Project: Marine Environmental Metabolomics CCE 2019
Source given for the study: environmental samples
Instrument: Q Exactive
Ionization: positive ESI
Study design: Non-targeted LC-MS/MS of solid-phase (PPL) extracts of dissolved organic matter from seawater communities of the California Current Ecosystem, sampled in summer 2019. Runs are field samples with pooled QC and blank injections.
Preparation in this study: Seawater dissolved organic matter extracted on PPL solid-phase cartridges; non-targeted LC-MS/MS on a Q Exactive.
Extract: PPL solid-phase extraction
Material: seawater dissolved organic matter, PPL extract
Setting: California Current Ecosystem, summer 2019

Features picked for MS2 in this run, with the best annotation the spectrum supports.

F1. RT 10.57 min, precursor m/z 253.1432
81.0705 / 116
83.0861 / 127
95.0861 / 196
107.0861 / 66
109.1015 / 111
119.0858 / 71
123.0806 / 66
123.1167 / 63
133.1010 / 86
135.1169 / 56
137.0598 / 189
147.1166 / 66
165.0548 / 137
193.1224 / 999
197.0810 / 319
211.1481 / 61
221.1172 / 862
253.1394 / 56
Ion C14H21O4+, likely [M+H]+ of C14H20O4; structure open.
Structure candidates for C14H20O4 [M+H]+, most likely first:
COC(=O)CCC(=O)C1=C(C)C(=O)CCC1(C)C (in silico) (9%)
COC(=O)C1(C)CC2C(=O)CC1(C)C(=O)C2(C)C (7%)
something else (84%)
Annotated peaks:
81.0705 C6H9+ (loss of C8H12O4)
83.0861 C6H11+ (loss of C8H10O4)
95.0861 C7H11+ (loss of C7H10O4)
107.0861 C8H11+ (loss of C6H10O4)
109.1015 C8H13+ (loss of C6H8O4)
119.0858 C9H11+ (loss of C5H10O4)
123.0806 C8H11O+ (loss of C6H10O3)
123.1167 C9H15+ (loss of C5H6O4)
133.1010 C10H13+ (loss of C4H8O4)
135.1169 C10H15+ (loss of C4H6O4)
137.0598 C8H9O2+ (loss of C6H12O2)
147.1166 C11H15+ (loss of C3H6O4)
165.0548 C9H9O3+ (loss of C5H12O)
193.1224 C12H17O2+ (loss of C2H4O2)
197.0810 C10H13O4+ (loss of C4H8)
221.1172 C13H17O3+ (loss of CH4O)

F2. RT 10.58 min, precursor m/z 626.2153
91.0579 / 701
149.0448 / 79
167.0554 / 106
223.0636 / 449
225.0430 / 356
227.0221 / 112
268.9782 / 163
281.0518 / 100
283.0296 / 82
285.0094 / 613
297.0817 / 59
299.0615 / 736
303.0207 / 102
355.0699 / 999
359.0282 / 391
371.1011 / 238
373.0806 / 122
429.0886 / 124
No annotation.

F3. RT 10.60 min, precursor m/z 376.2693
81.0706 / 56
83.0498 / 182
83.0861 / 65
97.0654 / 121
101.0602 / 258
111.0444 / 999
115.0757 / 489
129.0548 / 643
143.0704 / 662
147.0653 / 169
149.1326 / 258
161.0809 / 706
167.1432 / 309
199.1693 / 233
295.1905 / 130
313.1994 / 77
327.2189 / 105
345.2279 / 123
Ion C19H38NO6+, likely [M+NH4]+ of C19H34O6; structure open.
Annotated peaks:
81.0706 C6H9+
83.0498 C5H7O+
83.0861 C6H11+
97.0654 C6H9O+
101.0602 C5H9O2+
111.0444 C6H7O2+
115.0757 C6H11O2+
129.0548 C6H9O3+
143.0704 C7H11O3+
147.0653 C6H11O4+
149.1326 C11H17+
161.0809 C7H13O4+
167.1432 C11H19O+
199.1693 C12H23O2+ (loss of C7H15NO4)
295.1905 C17H27O4+ (loss of C2H11NO2)
345.2279 C18H33O6+ (loss of CH5N)

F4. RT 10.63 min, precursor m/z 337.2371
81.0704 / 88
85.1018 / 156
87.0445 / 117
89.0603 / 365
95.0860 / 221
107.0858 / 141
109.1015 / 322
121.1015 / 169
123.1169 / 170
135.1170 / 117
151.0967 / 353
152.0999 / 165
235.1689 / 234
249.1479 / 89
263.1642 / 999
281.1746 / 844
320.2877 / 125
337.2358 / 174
Composition C20H33O4+; not identified further.
Annotated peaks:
81.0704 C6H9+
85.1018 C6H13+
87.0445 C4H7O2+
95.0860 C7H11+
107.0858 C8H11+
109.1015 C8H13+
121.1015 C9H13+
123.1169 C9H15+
135.1170 C10H15+
151.0967 C6H15O4+ (loss of C14H18)
235.1689 C15H23O2+ (loss of C5H10O2)
263.1642 C16H23O3+ (loss of C4H10O)
281.1746 C16H25O4+ (loss of C4H8)
337.2358 precursor

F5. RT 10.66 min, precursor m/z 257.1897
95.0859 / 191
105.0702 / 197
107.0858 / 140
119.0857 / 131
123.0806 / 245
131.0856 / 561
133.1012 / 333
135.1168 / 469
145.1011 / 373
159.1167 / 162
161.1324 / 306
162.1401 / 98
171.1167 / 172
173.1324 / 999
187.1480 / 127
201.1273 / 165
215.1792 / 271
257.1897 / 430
Composition C18H25O+; not identified further.
Annotated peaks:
95.0859 C7H11+ (loss of C11H14O)
105.0702 C8H9+ (loss of C10H16O)
107.0858 C8H11+ (loss of C10H14O)
119.0857 C9H11+ (loss of C9H14O)
123.0806 C8H11O+ (loss of C10H14)
131.0856 C10H11+ (loss of C8H14O)
133.1012 C10H13+ (loss of C8H12O)
135.1168 C10H15+ (loss of C8H10O)
145.1011 C11H13+ (loss of C7H12O)
159.1167 C12H15+ (loss of C6H10O)
161.1324 C12H17+ (loss of C6H8O)
171.1167 C13H15+ (loss of C5H10O)
173.1324 C13H17+ (loss of C5H8O)
187.1480 C14H19+ (loss of C4H6O)
201.1273 C14H17O+ (loss of C4H8)
215.1792 C16H23+ (loss of C2H2O)
257.1897 precursor

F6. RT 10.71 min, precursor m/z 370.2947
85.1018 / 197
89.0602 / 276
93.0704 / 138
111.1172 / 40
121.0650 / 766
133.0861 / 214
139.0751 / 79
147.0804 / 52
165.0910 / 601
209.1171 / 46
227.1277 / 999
Ion C21H40NO4+, likely [M+NH4]+ of C21H36O4; structure open.
Structure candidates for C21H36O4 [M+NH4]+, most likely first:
CCCCCCC(C)(C)c1ccc(OCCOCCOCCO)cc1 (29%)
something else (71%)
Annotated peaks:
85.1018 C6H13+
93.0704 C7H9+
111.1172 C8H15+
121.0650 C8H9O+
139.0751 C8H11O2+
147.0804 C10H11O+
165.0910 C10H13O2+
227.1277 C12H19O4+ (loss of C9H21N)

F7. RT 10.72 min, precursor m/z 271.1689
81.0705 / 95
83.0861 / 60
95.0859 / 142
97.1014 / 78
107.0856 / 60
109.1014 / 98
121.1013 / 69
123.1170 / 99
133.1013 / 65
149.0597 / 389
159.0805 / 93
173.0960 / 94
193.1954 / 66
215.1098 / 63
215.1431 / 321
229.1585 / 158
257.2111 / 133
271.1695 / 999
Composition C18H23O2+; not identified further.
Annotated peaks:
81.0705 C6H9+ (loss of C12H14O2)
83.0861 C6H11+ (loss of C12H12O2)
95.0859 C7H11+ (loss of C11H12O2)
97.1014 C7H13+ (loss of C11H10O2)
107.0856 C8H11+ (loss of C10H12O2)
109.1014 C8H13+ (loss of C10H10O2)
121.1013 C9H13+ (loss of C9H10O2)
123.1170 C9H15+ (loss of C9H8O2)
133.1013 C10H13+ (loss of C8H10O2)
149.0597 C9H9O2+ (loss of C9H14)
159.0805 C11H11O+ (loss of C7H12O)
173.0960 C12H13O+ (loss of C6H10O)
215.1431 C15H19O+ (loss of C3H4O)
229.1585 C16H21O+ (loss of C2H2O)
271.1695 precursor

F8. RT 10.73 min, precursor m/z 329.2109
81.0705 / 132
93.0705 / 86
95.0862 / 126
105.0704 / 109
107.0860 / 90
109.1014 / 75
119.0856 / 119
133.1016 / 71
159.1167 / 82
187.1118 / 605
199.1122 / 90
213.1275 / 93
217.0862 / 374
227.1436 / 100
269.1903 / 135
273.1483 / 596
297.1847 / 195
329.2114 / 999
Composition C21H29O3+; not identified further.
Annotated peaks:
81.0705 C6H9+
93.0705 C7H9+
95.0862 C7H11+
105.0704 C8H9+
107.0860 C8H11+
109.1014 C8H13+
119.0856 C9H11+
133.1016 C10H13+ (loss of C11H16O3)
159.1167 C12H15+ (loss of C9H14O3)
187.1118 C13H15O+ (loss of C8H14O2)
199.1122 C14H15O+ (loss of C7H14O2)
213.1275 C15H17O+ (loss of C6H12O2)
217.0862 C13H13O3+ (loss of C8H16)
227.1436 C16H19O+ (loss of C5H10O2)
269.1903 C19H25O+ (loss of C2H4O2)
273.1483 C17H21O3+ (loss of C4H8)
297.1847 C20H25O2+ (loss of CH4O)
329.2114 precursor

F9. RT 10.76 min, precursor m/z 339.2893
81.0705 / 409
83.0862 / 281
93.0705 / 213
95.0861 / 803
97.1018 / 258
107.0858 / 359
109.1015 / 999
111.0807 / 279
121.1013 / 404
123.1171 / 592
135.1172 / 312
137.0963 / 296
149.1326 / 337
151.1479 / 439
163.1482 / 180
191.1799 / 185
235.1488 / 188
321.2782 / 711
Composition C21H39O3+; not identified further.
Annotated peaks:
81.0705 C6H9+
83.0862 C6H11+
93.0705 C7H9+
95.0861 C7H11+
97.1018 C7H13+
107.0858 C8H11+
109.1015 C8H13+
111.0807 C7H11O+
121.1013 C9H13+
123.1171 C9H15+
135.1172 C10H15+
137.0963 C9H13O+
149.1326 C11H17+ (loss of C10H22O3)
151.1479 C11H19+ (loss of C10H20O3)
163.1482 C12H19+ (loss of C9H20O3)
191.1799 C14H23+ (loss of C7H16O3)

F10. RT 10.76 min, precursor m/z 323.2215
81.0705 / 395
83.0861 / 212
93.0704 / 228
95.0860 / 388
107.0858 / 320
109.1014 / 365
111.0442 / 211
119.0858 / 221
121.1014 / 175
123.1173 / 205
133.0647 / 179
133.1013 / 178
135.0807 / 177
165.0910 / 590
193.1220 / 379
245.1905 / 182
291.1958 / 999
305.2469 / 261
Ion C19H31O4+, likely [M+H]+ of C19H30O4; structure open.
Annotated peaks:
81.0705 C6H9+
83.0861 C6H11+
93.0704 C7H9+
95.0860 C7H11+
107.0858 C8H11+
109.1014 C8H13+
111.0442 C6H7O2+
119.0858 C9H11+
121.1014 C9H13+
123.1173 C9H15+
133.0647 C9H9O+ (loss of C10H22O3)
133.1013 C10H13+ (loss of C9H18O4)
135.0807 C9H11O+ (loss of C10H20O3)
165.0910 C10H13O2+ (loss of C9H18O2)
193.1220 C12H17O2+ (loss of C7H14O2)
245.1905 C17H25O+ (loss of C2H6O3)
291.1958 C18H27O3+ (loss of CH4O)

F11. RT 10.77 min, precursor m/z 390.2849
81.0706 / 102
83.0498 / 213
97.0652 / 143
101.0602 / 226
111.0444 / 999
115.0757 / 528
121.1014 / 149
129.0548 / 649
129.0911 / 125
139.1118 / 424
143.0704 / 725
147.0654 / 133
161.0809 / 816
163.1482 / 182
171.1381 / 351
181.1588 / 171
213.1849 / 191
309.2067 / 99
Ion C20H40NO6+, likely [M+NH4]+ of C20H36O6; structure open.
Annotated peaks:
81.0706 C6H9+
83.0498 C5H7O+
97.0652 C6H9O+
101.0602 C5H9O2+
111.0444 C6H7O2+
115.0757 C6H11O2+
121.1014 C9H13+
129.0548 C6H9O3+
129.0911 C7H13O2+
139.1118 C9H15O+
143.0704 C7H11O3+
147.0654 C6H11O4+
161.0809 C7H13O4+
163.1482 C12H19+
171.1381 C10H19O2+
181.1588 C12H21O+
213.1849 C13H25O2+ (loss of C7H15NO4)
309.2067 C18H29O4+ (loss of C2H11NO2)

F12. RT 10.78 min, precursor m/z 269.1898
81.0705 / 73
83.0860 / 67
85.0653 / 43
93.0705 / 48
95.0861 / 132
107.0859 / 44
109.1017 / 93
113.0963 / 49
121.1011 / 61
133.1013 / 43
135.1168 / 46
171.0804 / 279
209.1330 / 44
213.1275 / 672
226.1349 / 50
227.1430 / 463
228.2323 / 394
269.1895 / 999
Composition C19H25O+; not identified further.
Structure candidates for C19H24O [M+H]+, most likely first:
CC1CCCC2(C)C1=CC(=O)c1cc(C(C)C)ccc12 (10%)
something else (90%)
Annotated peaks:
81.0705 C6H9+ (loss of C13H16O)
83.0860 C6H11+ (loss of C13H14O)
85.0653 C5H9O+ (loss of C14H16)
93.0705 C7H9+ (loss of C12H16O)
95.0861 C7H11+ (loss of C12H14O)
107.0859 C8H11+ (loss of C11H14O)
109.1017 C8H13+ (loss of C11H12O)
113.0963 C7H13O+ (loss of C12H12)
121.1011 C9H13+ (loss of C10H12O)
133.1013 C10H13+ (loss of C9H12O)
135.1168 C10H15+ (loss of C9H10O)
171.0804 C12H11O+ (loss of C7H14)
209.1330 C16H17+ (loss of C3H8O)
213.1275 C15H17O+ (loss of C4H8)
227.1430 C16H19O+ (loss of C3H6)
269.1895 precursor
